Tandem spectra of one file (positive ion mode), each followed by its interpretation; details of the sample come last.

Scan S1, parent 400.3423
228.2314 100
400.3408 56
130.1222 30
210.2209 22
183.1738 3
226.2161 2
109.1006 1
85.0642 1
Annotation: The ion is C23H46NO4+. Confidence 1.00. Retention 453 s.
Annotated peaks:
  m/z 400.3408 precursor
  m/z 228.2314 C14H30NO+
  m/z 210.2209 C14H28N+
  m/z 130.1222 C7H16NO+

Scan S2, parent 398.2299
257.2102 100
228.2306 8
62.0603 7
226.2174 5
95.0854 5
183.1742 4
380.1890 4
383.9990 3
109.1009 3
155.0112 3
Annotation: [M+H]+ of LPE 12:0, C17H36NO7P (rule-based lipid annotation). Retention 460 s.
Annotated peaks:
  m/z 257.2102 C15H29O3+
  m/z 228.2306 C14H30NO+
  m/z 183.1742 C12H23O+
  m/z 95.0854 C7H11+
  m/z 62.0603 C2H8NO+

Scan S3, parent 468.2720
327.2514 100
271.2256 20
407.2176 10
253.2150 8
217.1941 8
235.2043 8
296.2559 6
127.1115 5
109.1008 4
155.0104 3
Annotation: The ion is C21H43NO8P+. Confidence 1.00. Retention 463 s.
Annotated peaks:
  m/z 407.2176 C19H36O7P+ (loss of C2H7NO)
  m/z 327.2514 C19H35O4+
  m/z 271.2256 C16H31O3+
  m/z 253.2150 C16H29O2+
  m/z 235.2043 C16H27O+
  m/z 217.1941 C16H25+
  m/z 127.1115 C8H15O+

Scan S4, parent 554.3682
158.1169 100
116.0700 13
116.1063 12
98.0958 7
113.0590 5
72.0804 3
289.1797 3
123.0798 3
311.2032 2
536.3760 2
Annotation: The ion is C30H52NO8+. Class: Organooxygen compounds. Confidence 0.98. Retention 464 s.
Annotated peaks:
  m/z 158.1169 C8H16NO2+
  m/z 116.1063 C6H14NO+
  m/z 116.0700 C5H10NO2+
  m/z 113.0590 C6H9O2+
  m/z 98.0958 C6H12N+

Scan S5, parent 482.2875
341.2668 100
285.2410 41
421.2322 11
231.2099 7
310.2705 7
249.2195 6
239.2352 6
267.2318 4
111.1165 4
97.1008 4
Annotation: Formula C22H44NO8P ([M+H]+), rings plus double bonds: 2. No structure assigned. Retention 482 s.
Annotated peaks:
  m/z 421.2322 C20H38O7P+ (loss of C2H7NO)
  m/z 341.2668 C20H37O4+
  m/z 285.2410 C17H33O3+
  m/z 249.2195 C17H29O+
  m/z 239.2352 C16H31O+
  m/z 231.2099 C17H27+

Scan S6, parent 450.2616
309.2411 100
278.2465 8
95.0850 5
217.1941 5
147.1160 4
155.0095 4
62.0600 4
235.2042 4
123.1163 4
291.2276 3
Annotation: [M+H]+ of LPE 16:2, C21H40NO7P (rule-based lipid annotation). Retention 486 s.
Annotated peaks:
  m/z 309.2411 C19H33O3+
  m/z 278.2465 C18H32NO+
  m/z 217.1941 C16H25+
  m/z 155.0095 C3H8O5P+
  m/z 147.1160 C11H15+
  m/z 95.0850 C7H11+
  m/z 62.0600 C2H8NO+

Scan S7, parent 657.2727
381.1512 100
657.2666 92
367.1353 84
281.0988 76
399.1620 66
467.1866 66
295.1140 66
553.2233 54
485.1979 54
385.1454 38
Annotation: Likely formula C29H46O15 ([M+Na]+, ion C29H46NaO15+). Confidence 0.94. Retention 487 s.
Annotated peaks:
  m/z 657.2666 precursor
  m/z 553.2233 C25H38NaO12+
  m/z 467.1866 C21H32NaO10+
  m/z 385.1454 C16H26NaO9+
  m/z 367.1353 C16H24NaO8+
  m/z 295.1140 C13H20NaO6+
  m/z 281.0988 C12H18NaO6+
Candidates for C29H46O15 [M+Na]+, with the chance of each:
  COC(=O)CC(C)OC(=O)CC(C)OC(=O)CC(C)OC(=O)CC(C)OC(=O)CC(C)OC(=O)CC(C)OC(=O)CC(C)O (in silico) 18%
  not listed 82%

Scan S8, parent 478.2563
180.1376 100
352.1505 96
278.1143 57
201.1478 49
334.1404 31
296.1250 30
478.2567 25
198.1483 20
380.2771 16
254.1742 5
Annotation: Best formula C22H40NO8P as [M+H]+; not identified further. Retention 488 s.
Annotated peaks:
  m/z 478.2567 precursor
  m/z 380.2771 C22H38NO4+ (loss of H3PO4)
  m/z 352.1505 C14H27NO7P+
  m/z 334.1404 C14H25NO6P+
  m/z 296.1250 C11H23NO6P+
  m/z 278.1143 C11H21NO5P+
  m/z 254.1742 C14H24NO3+
  m/z 201.1478 C11H21O3+
  m/z 198.1483 C11H20NO2+
  m/z 180.1376 C11H18NO+

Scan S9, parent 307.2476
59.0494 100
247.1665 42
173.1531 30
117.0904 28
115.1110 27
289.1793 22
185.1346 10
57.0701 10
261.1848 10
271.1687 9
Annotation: Likely formula C16H34O5 ([M+H]+, ion C16H35O5+). Confidence 0.95. Retention 490 s.
Annotated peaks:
  m/z 173.1531 C10H21O2+
  m/z 117.0904 C6H13O2+
  m/z 115.1110 C7H15O+
  m/z 59.0494 C3H7O+
  m/z 57.0701 C4H9+
Candidates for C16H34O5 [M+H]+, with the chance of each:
  3-[3-[3-(3-butoxypropoxy)propoxy]propoxy]propan-1-ol, CCCCOCCCOCCCOCCCOCCCO 22%
  CCCCOCC(C)OCC(C)OCC(C)OCC(C)O 13%
  not listed 65%

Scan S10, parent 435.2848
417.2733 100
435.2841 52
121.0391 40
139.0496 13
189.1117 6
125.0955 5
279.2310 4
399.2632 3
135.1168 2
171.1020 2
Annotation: Precursor ion composition C24H39N2O5+; no structure assigned. Retention 507 s.
Annotated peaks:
  m/z 435.2841 precursor
  m/z 417.2733 C24H37N2O4+ (loss of H2O)
  m/z 279.2310 C18H31O2+
  m/z 189.1117 C9H17O4+
  m/z 139.0496 C6H7N2O2+
  m/z 125.0955 C8H13O+
  m/z 121.0391 C6H5N2O+

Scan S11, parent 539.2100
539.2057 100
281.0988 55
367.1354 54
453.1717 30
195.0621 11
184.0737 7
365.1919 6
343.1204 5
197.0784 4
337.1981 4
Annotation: The ion is C24H36NaO12+. Confidence 1.00. Retention 524 s.
Annotated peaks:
  m/z 539.2057 precursor
  m/z 453.1717 C20H30NaO10+ (loss of C4H6O2)
  m/z 367.1354 C16H24NaO8+
  m/z 365.1919 C18H30NaO6+
  m/z 337.1981 C17H30NaO5+
  m/z 281.0988 C12H18NaO6+
  m/z 197.0784 C8H14NaO4+
  m/z 195.0621 C8H12NaO4+

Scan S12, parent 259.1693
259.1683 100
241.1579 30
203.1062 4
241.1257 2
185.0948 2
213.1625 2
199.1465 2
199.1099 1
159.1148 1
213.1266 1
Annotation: The ion is C17H23O2+. Confidence 1.00. Retention 571 s.
Annotated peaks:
  m/z 259.1683 precursor
  m/z 241.1579 C17H21O+ (loss of H2O)
  m/z 213.1625 C16H21+ (loss of CH2O2)
  m/z 213.1266 C15H17O+ (loss of C2H6O)
  m/z 203.1062 C13H15O2+ (loss of C4H8)
  m/z 199.1465 C15H19+ (loss of C2H4O2)
  m/z 199.1099 C14H15O+ (loss of C3H8O)
  m/z 185.0948 C13H13O+ (loss of C4H10O)

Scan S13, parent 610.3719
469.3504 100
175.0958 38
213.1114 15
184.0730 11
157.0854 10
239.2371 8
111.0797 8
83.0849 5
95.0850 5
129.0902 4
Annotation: The ion is C29H57NO10P+. Confidence 1.00. Retention 580 s.
Annotated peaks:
  m/z 469.3504 C27H49O6+
  m/z 213.1114 C11H17O4+
  m/z 184.0730 C5H15NO4P+
  m/z 175.0958 C8H15O4+
  m/z 157.0854 C8H13O3+
  m/z 129.0902 C7H13O2+
  m/z 111.0797 C7H11O+
  m/z 95.0850 C7H11+
  m/z 83.0849 C6H11+

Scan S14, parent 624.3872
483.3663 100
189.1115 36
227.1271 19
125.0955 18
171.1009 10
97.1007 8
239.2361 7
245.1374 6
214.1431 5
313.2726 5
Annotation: The ion is C30H59NO10P+. Confidence 1.00. Retention 587 s.
Annotated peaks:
  m/z 483.3663 C28H51O6+
  m/z 313.2726 C19H37O3+
  m/z 245.1374 C12H21O5+
  m/z 239.2361 C16H31O+
  m/z 227.1271 C12H19O4+
  m/z 214.1431 C11H20NO3+
  m/z 189.1115 C9H17O4+
  m/z 171.1009 C9H15O3+
  m/z 125.0955 C8H13O+
  m/z 97.1007 C7H13+

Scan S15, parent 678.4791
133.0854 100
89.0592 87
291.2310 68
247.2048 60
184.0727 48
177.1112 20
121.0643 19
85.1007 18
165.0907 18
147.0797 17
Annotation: Formula only (level 4): ion C35H68NO11+; adduct uncertain. Retention 592 s.
Annotated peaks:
  m/z 291.2310 C19H31O2+
  m/z 247.2048 C17H27O+
  m/z 184.0727 C9H12O4+•
  m/z 177.1112 C8H17O4+
  m/z 165.0907 C10H13O2+
  m/z 147.0797 C10H11O+
  m/z 133.0854 C6H13O3+
  m/z 121.0643 C8H9O+
  m/z 89.0592 C4H9O2+
  m/z 85.1007 C6H13+

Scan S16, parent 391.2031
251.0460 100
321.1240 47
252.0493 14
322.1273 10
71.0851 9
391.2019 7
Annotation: Likely formula C22H31O4P ([M+H]+, ion C22H32O4P+). Confidence 0.99. Retention 598 s.
Annotated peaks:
  m/z 391.2019 precursor
  m/z 321.1240 C17H22O4P+ (loss of C5H10)
  m/z 251.0460 C12H12O4P+
  m/z 71.0851 C5H11+
Candidates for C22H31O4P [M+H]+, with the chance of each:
  bis[4-(2-methylbutan-2-yl)phenyl] hydrogen phosphate, CCC(C)(C)c1ccc(OP(=O)(O)Oc2ccc(C(C)(C)CC)cc2)cc1 21%
  Isodecyl diphenyl phosphate, CC(C)CCCCCCCOP(=O)(Oc1ccccc1)Oc1ccccc1 4%
  not listed 75%

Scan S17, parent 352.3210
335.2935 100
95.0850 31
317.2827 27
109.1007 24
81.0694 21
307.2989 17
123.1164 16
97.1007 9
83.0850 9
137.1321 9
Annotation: The ion is C22H42NO2+. Confidence 0.99. Retention 620 s.
Annotated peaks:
  m/z 335.2935 C22H39O2+ (loss of NH3)
  m/z 317.2827 C22H37O+ (loss of H2O + NH3)
  m/z 307.2989 C21H39O+ (loss of CH3NO)
  m/z 137.1321 C10H17+
  m/z 123.1164 C9H15+
  m/z 109.1007 C8H13+
  m/z 97.1007 C7H13+
  m/z 95.0850 C7H11+
  m/z 83.0850 C6H11+
  m/z 81.0694 C6H9+

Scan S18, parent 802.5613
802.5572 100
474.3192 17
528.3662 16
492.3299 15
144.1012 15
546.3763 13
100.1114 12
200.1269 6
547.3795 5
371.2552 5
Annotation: Lipid: DGTS 40:11 (C50H75NO7, [M+H]+). Retention 627 s.
Annotated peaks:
  m/z 802.5572 precursor
  m/z 546.3763 C32H52NO6+
  m/z 528.3662 C32H50NO5+
  m/z 492.3299 C28H46NO6+
  m/z 474.3192 C28H44NO5+
  m/z 371.2552 C24H35O3+
  m/z 200.1269 C10H18NO3+
  m/z 144.1012 C7H14NO2+
  m/z 100.1114 C6H14N+

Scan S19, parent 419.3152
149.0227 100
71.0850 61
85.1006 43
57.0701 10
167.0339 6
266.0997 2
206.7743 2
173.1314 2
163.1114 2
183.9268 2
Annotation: Best formula C26H42O4 as [M+H]+; not identified further. Retention 687 s.
Annotated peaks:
  m/z 167.0339 C8H7O4+
  m/z 149.0227 C8H5O3+
  m/z 85.1006 C6H13+
  m/z 71.0850 C5H11+
  m/z 57.0701 C4H9+

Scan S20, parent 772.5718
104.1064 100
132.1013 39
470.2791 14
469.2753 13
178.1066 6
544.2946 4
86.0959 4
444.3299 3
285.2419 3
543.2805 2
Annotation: Ion formula probably C46H78NO8+. Retention 698 s.
Annotated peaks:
  m/z 178.1066 C7H16NO4+
  m/z 132.1013 C6H14NO2+
  m/z 104.1064 C5H14NO+

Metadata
Source given for the study: environmental samples
Mass spectrometer: LTQ Orbitrap Elite
Material: seawater or river water, PPL solid-phase extract
Data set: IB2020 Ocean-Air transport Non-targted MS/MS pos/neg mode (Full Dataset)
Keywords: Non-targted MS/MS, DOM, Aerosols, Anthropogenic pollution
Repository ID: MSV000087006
